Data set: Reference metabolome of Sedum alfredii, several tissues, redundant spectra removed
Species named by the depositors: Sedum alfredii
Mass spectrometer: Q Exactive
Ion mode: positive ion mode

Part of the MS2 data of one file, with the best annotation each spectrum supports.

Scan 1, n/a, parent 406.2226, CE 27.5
(370.2017 m/z, 100) C22H28NO4+ (2 H2O lost);(258.1127 m/z, 44) C15H16NO3+ (C7H16O3 lost);(406.2233 m/z, 38) precursor;(81.0705 m/z, 23) C6H9+;(97.0654 m/z, 22) C6H9O+;(213.1483 m/z, 19) C12H21O3+ (C10H11NO3 lost);(67.0551 m/z, 17) C5H7+;(79.0550 m/z, 16) C6H7+;(105.0704 m/z, 16) C8H9+;(196.0969 m/z, 15) C10H14NO3+;(55.0551 m/z, 15) C4H7+;(352.1909 m/z, 14) C22H26NO3+ (3 H2O lost);(388.2112 m/z, 14);(91.0547 m/z, 14) C7H7+;(97.1016 m/z, 12) C7H13+;(342.2081 m/z, 12) C21H28NO3+ (CH2O2 + H2O lost);(93.0707 m/z, 11) C7H9+;(95.0861 m/z, 11) C7H11+;(121.0651 m/z, 10) C8H9O+;(83.0864 m/z, 10) C6H11+;(81.0342 m/z, 9) C5H5O+;(107.0860 m/z, 9) C8H11+
ID: Ion C22H32NO6+, likely [M+H]+ of C22H31NO6; structure open. (p = 0.84).
Possible structures for C22H31NO6 [M+H]+ (probability): Tuberostemonone, CCC1C2CCCCN(C2=O)C(C2CC(C)C(=O)O2)CC(=O)C2C(C)C(=O)OC12, p=16% | other, p=84%

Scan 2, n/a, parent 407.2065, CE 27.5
(149.0599 m/z, 100) C9H9O2+;(121.0651 m/z, 51) C8H9O+;(241.1435 m/z, 49) C13H21O4+ (C9H10O3 lost);(93.0705 m/z, 41) C7H9+;(91.0548 m/z, 25) C7H7+;(81.0706 m/z, 22) C6H9+;(95.0498 m/z, 19) C6H7O+;(167.0704 m/z, 18) C9H11O3+;(195.1380 m/z, 12) C12H19O2+;(105.0703 m/z, 11) C8H9+;(95.0860 m/z, 10) C7H11+;(121.0284 m/z, 9) C7H5O2+;(79.0550 m/z, 9) C6H7+;(123.0808 m/z, 8) C8H11O+;(103.0548 m/z, 8) C8H7+;(69.0343 m/z, 7) C4H5O+;(177.1278 m/z, 6) C12H17O+;(389.1941 m/z, 6);(53.0395 m/z, 6) C4H5+;(111.0808 m/z, 6) C7H11O+;(310.2531 m/z, 6);(83.0498 m/z, 5) C5H7O+
ID: Ion C22H31O7+, likely [M+H]+ of C22H30O7; structure open. (p = 0.84)

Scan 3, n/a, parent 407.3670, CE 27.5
(407.3679 m/z, 100) precursor;(109.1016 m/z, 56) C8H13+;(95.0861 m/z, 47) C7H11+;(81.0706 m/z, 45) C6H9+;(69.0707 m/z, 37) C5H9+;(107.0860 m/z, 33) C8H11+;(83.0862 m/z, 30) C6H11+;(121.1015 m/z, 29) C9H13+;(119.0860 m/z, 28) C9H11+;(105.0706 m/z, 24) C8H9+;(135.1169 m/z, 23) C10H15+;(159.1174 m/z, 23) C12H15+;(161.1325 m/z, 22) C12H17+;(147.1170 m/z, 22) C11H15+;(123.1171 m/z, 21) C9H15+;(133.1012 m/z, 21) C10H13+;(145.1016 m/z, 20) C11H13+;(93.0705 m/z, 19) C7H9+;(173.1328 m/z, 18) C13H17+;(67.0551 m/z, 18) C5H7+;(55.0553 m/z, 17) C4H7+;(149.1327 m/z, 16) C11H17+
ID: The ion is C30H47+. (p = 0.97)

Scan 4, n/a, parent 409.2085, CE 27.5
(159.1131 m/z, 100) C7H15N2O2+;(72.0816 m/z, 71) C4H10N+;(120.0812 m/z, 56) C8H10N+;(223.1081 m/z, 44) C11H15N2O3+ (C8H14N2O3 lost);(187.1081 m/z, 40) C8H15N2O3+;(86.0972 m/z, 35) C5H12N+;(84.0815 m/z, 32) C5H10N+;(166.0866 m/z, 28) C9H12NO2+;(114.0918 m/z, 22) C6H12NO+;(70.0660 m/z, 20) C4H8N+;(60.0453 m/z, 20) C2H6NO+;(87.0560 m/z, 17) C3H7N2O+;(177.1026 m/z, 13) C10H13N2O+;(98.0970 m/z, 12) C6H12N+;(136.0759 m/z, 9) C8H10NO+;(129.1027 m/z, 8) C6H13N2O+;(244.1300 m/z, 8) C10H18N3O4+ (C9H11NO2 lost);(170.1177 m/z, 7) C9H16NO2+;(143.1185 m/z, 7) C7H15N2O+;(187.1441 m/z, 6) C9H19N2O2+;(55.0552 m/z, 6) C4H7+;(84.0451 m/z, 5) C4H6NO+
ID: Ion C19H29N4O6+, likely [M+H]+ of C19H28N4O6; structure open. Likely class: Polypeptides. (p = 0.98).
Possible structures for C19H28N4O6 [M+H]+ (probability): CC(C)C(NC(=O)C(N)CO)C(=O)NCC(=O)NC(Cc1ccccc1)C(=O)O (in silico), p=21% | other, p=79%

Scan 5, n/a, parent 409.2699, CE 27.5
(409.2698 m/z, 100) precursor;(84.0815 m/z, 70) C5H10N+;(170.1178 m/z, 35) C9H16NO2+;(187.1442 m/z, 25) C9H19N2O2+;(127.1232 m/z, 17) C7H15N2+;(142.0864 m/z, 16) C7H12NO2+;(70.0659 m/z, 12) C4H8N+;(392.2433 m/z, 9) C22H34NO5+ (NH3 lost);(58.0661 m/z, 8) C3H8N+;(86.0971 m/z, 6) C5H12N+;(364.2116 m/z, 6);(136.0758 m/z, 6) C8H10NO+;(100.0761 m/z, 5) C5H10NO+;(130.0864 m/z, 4) C6H12NO2+;(391.0811 m/z, 4);(352.2119 m/z, 3) C19H30NO5+ (C3H7N lost);(121.0288 m/z, 3) C7H5O2+;(325.0707 m/z, 3);(250.1187 m/z, 2);(98.0970 m/z, 2);(129.1025 m/z, 2);(72.0816 m/z, 2)
ID: Tentative composition C22H37N2O5+. (p = 0.81)

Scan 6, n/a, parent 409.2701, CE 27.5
(409.2698 m/z, 100) precursor;(84.0815 m/z, 65) C5H10N+;(170.1177 m/z, 35) C9H16NO2+;(187.1443 m/z, 25) C9H19N2O2+;(127.1233 m/z, 18) C7H15N2+;(142.0864 m/z, 16) C7H12NO2+;(70.0660 m/z, 10) C4H8N+;(392.2433 m/z, 9) C22H34NO5+ (NH3 lost);(58.0660 m/z, 7) C3H8N+;(100.0762 m/z, 6) C5H10NO+;(364.2121 m/z, 5) C20H30NO5+ (C2H7N lost);(130.0864 m/z, 4) C6H12NO2+;(352.2117 m/z, 3);(72.0816 m/z, 3) C4H10N+;(86.0971 m/z, 2);(120.0813 m/z, 2);(124.0758 m/z, 1);(152.1067 m/z, 1)
ID: Tentative composition C22H37N2O5+. (p = 0.81)

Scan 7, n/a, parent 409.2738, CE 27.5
(105.0704 m/z, 100) C8H9+;(409.2735 m/z, 72) precursor;(221.1537 m/z, 72) C14H21O2+ (C13H16O lost);(119.0859 m/z, 63) C9H11+;(93.0705 m/z, 51) C7H9+;(95.0497 m/z, 45) C6H7O+;(145.1012 m/z, 43) C11H13+;(91.0549 m/z, 39) C7H7+;(95.0861 m/z, 37) C7H11+;(81.0706 m/z, 36) C6H9+;(165.0912 m/z, 32) C10H13O2+;(147.1169 m/z, 30) C11H15+;(107.0858 m/z, 27) C8H11+;(157.1016 m/z, 26) C12H13+;(109.1017 m/z, 25) C8H13+;(67.0551 m/z, 25) C5H7+;(79.0549 m/z, 25) C6H7+;(131.0858 m/z, 24) C10H11+;(151.0756 m/z, 24) C9H11O2+;(175.1119 m/z, 23) C12H15O+;(123.0808 m/z, 22) C8H11O+;(133.1017 m/z, 22) C10H13+
ID: The ion is C27H37O3+. (p = 0.99)

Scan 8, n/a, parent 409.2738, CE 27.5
(105.0704 m/z, 100) C8H9+;(221.1538 m/z, 72) C14H21O2+ (C13H16O lost);(119.0859 m/z, 65) C9H11+;(409.2739 m/z, 54) precursor;(95.0497 m/z, 47) C6H7O+;(93.0705 m/z, 44) C7H9+;(91.0548 m/z, 43) C7H7+;(81.0706 m/z, 40) C6H9+;(147.1171 m/z, 38) C11H15+;(145.1014 m/z, 36) C11H13+;(175.1120 m/z, 35) C12H15O+;(165.0913 m/z, 26) C10H13O2+;(67.0552 m/z, 26) C5H7+;(95.0862 m/z, 24) C7H11+;(107.0862 m/z, 24) C8H11+;(79.0550 m/z, 22) C6H7+;(131.0857 m/z, 22) C10H11+;(234.1617 m/z, 22) C15H22O2+•;(151.0761 m/z, 20) C9H11O2+;(157.1016 m/z, 19) C12H13+;(121.0652 m/z, 18) C8H9O+;(143.0858 m/z, 17) C11H11+
ID: The ion is C27H37O3+. (p = 0.99)
